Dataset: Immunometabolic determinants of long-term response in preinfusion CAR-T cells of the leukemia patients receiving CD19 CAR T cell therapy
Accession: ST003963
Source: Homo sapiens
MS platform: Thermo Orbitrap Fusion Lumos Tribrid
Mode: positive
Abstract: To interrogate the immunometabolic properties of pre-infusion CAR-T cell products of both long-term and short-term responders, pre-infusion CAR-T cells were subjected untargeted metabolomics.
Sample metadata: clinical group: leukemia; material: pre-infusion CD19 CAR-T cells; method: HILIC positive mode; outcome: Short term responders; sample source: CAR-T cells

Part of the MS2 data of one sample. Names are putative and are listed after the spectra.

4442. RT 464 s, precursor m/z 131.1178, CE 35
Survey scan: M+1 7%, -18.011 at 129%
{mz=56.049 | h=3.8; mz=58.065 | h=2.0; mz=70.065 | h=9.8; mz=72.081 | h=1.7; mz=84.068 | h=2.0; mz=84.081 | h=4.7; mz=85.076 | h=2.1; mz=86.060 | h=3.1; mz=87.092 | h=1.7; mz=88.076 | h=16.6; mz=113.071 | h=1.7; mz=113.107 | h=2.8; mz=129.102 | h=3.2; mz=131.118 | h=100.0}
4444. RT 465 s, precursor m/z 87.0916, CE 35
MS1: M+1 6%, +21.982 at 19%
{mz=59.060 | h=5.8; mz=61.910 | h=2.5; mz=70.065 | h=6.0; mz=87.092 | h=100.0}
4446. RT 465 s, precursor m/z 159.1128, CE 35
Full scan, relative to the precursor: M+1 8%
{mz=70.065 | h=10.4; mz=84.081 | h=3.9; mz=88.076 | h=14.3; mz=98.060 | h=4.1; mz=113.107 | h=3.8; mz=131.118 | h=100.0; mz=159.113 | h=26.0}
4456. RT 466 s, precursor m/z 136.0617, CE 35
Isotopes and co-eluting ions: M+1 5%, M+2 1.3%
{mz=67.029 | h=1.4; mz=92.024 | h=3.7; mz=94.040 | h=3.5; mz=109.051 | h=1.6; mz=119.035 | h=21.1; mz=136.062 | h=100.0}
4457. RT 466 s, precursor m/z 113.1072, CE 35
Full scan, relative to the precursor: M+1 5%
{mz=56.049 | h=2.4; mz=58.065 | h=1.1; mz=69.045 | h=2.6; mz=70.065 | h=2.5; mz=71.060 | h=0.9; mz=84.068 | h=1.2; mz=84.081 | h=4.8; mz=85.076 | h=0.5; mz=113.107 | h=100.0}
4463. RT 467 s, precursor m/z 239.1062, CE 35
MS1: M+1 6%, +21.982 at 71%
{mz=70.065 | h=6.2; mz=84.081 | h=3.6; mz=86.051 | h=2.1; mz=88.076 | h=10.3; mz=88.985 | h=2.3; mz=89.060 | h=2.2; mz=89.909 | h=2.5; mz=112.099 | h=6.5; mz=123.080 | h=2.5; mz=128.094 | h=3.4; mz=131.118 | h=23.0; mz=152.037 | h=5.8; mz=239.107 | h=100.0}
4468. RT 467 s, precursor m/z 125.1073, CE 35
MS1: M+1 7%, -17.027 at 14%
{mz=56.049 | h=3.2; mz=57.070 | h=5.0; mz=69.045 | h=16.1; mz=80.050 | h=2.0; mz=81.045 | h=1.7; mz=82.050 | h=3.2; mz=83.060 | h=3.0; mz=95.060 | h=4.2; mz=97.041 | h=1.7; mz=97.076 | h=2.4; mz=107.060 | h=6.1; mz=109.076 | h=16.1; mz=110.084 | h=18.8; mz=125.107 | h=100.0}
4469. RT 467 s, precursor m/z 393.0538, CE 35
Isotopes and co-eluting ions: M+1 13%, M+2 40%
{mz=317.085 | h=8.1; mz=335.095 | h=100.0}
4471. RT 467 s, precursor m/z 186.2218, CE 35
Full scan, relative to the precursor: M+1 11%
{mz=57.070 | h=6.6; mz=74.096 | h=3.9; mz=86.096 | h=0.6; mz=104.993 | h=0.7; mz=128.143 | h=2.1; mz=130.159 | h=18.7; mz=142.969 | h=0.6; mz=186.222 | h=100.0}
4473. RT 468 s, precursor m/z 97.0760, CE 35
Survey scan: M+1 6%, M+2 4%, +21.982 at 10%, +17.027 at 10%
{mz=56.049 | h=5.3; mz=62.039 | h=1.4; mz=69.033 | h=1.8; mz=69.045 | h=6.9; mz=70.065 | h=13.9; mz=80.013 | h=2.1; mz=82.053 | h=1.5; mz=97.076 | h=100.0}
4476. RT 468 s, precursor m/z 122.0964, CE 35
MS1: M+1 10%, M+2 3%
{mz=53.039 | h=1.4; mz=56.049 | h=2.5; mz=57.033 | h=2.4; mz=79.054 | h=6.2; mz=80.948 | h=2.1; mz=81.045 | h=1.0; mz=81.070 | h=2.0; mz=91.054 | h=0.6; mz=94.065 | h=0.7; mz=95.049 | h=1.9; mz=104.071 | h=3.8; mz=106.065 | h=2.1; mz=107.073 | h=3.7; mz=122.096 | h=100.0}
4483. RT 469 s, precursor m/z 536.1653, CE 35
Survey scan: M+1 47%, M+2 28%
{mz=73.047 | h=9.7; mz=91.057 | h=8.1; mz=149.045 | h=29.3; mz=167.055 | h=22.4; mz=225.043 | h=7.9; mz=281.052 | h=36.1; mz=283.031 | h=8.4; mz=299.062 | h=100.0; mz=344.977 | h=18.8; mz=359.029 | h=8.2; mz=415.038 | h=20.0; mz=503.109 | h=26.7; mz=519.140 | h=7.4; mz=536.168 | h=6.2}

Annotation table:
4442 (131.1178): Formula C6H14N2O, ion [M+H]+. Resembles 1-Piperazineethanol (OCCN1CCNCC1) but not peak for peak; possibly an isomer. May be an in-source fragment of 4446.
Fragment ions: 131.118 = C6H15N2O+ (precursor) | 113.107 = C6H13N2+ loss of H2O | 88.076 = C4H10NO+ loss of C2H5N | 84.081 = C5H10N+ loss of CH5NO | 70.065 = C4H8N+ loss of C2H7NO | 58.065 = C3H8N+ loss of C3H7NO | 56.049 = C3H6N+ loss of C3H9NO
4444 (87.0916): C4H11N2+; most likely C4H10N2 as [M+H]+. No structure assigned.
Fragment ions: 87.092 = C4H11N2+ (precursor) | 70.065 = C4H8N+ loss of NH3 | 59.060 = C2H7N2+ loss of C2H4
Structure candidates for C4H10N2 [M+H]+, most likely first: Piperazine, C1CNCCN1 13% | none of these 87%
4446 (159.1128): Composition C7H15N2O2+; not identified further. Class: Diazinanes.
Fragment ions: 159.113 = C7H15N2O2+ (precursor) | 131.118 = C6H15N2O+ loss of CO | 98.060 = C5H8NO+ loss of C2H7NO | 88.076 = C4H10NO+ loss of C3H5NO | 70.065 = C4H8N+ loss of C3H7NO2
4456 (136.0617): Level 2: Adenine | C5H5N5 | [M+H]+ | Nc1ncnc2[nH]cnc12. Belongs to Organoheterocyclic compounds > Imidazopyrimidines.
Fragment ions: 136.062 = C5H6N5+ (precursor) | 119.035 = C5H3N4+ loss of NH3 | 109.051 = C4H5N4+ loss of HCN | 94.040 = C4H4N3+ loss of CH2N2 | 92.024 = C4H2N3+ loss of CH4N2 | 67.029 = C3H3N2+ loss of C2H3N3
4457 (113.1072): [M+H]+ of 1,4-Diazabicyclo[2.2.2]octane (C6H12N2); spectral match. N12CCN(CC1)CC2 A positional isomer or stereoisomer could give the same spectrum. (Organoheterocyclic compounds / Diazinanes).
Fragment ions: 113.107 = C6H13N2+ (precursor) | 84.081 = C5H10N+ loss of CH3N | 70.065 = C4H8N+ loss of C2H5N | 58.065 = C3H8N+ loss of C3H5N | 56.049 = C3H6N+ loss of C3H7N
4463 (239.1062): C8H18N2O4S, [M+H]+: 4-(2-Hydroxyethyl)-1-piperazineethanesulfonic acid or an isomer (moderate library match). O=S(=O)(O)CCN1CCN(CCO)CC1. Belongs to Organoheterocyclic compounds > Diazinanes.
Fragment ions: 239.107 = C8H19N2O4S+ (precursor) | 152.037 = C4H10NO3S+ loss of C4H9NO | 131.118 = C6H15N2O+ loss of C2H4O3S | 88.076 = C4H10NO+ loss of C4H9NO3S | 84.081 = C5H10N+ loss of C3H9NO4S | 70.065 = C4H8N+ loss of C4H11NO4S
4468 (125.1073): Composition C7H13N2+; not identified further.
Fragment ions: 125.107 = C7H13N2+ (precursor) | 109.076 = C6H9N2+ loss of CH4 | 97.076 = C5H9N2+ loss of C2H4 | 95.060 = C5H7N2+ loss of C2H6 | 83.060 = C4H7N2+ loss of C3H6 | 81.045 = C4H5N2+ loss of C3H8 | 80.050 = C5H6N+ loss of C2H7N | 69.045 = C3H5N2+ loss of C4H8 | 57.070 = C4H9+ loss of C3H4N2 | 56.049 = C3H6N+ loss of C4H7N
4469 (393.0538): Unknown.
4471 (186.2218): Composition C12H28N+; not identified further. Class: Organonitrogen compounds.
Fragment ions: 186.222 = C12H28N+ (precursor) | 130.159 = C8H20N+ loss of C4H8 | 128.143 = C8H18N+ loss of C4H10 | 74.096 = C4H12N+ loss of C8H16 | 57.070 = C4H9+ loss of C8H19N
4473 (97.0760): Composition C5H9N2+; not identified further.
Fragment ions: 97.076 = C5H9N2+ (precursor) | 70.065 = C4H8N+ loss of HCN | 69.045 = C3H5N2+ loss of C2H4 | 56.049 = C3H6N+ loss of C2H3N
4476 (122.0964): Composition C8H12N+; not identified further. Class: Pyridines and derivatives.
Fragment ions: 122.096 = C8H12N+ (precursor) | 107.073 = C7H9N+• | 106.065 = C7H8N+ loss of CH4 | 94.065 = C6H8N+ loss of C2H4 | 91.054 = C7H7+ loss of CH5N | 81.070 = C6H9+ loss of C2H3N | 79.054 = C6H7+ loss of C2H5N | 56.049 = C3H6N+ loss of C5H6 | 53.039 = C4H5+ loss of C4H7N
4483 (536.1653): Unassigned.
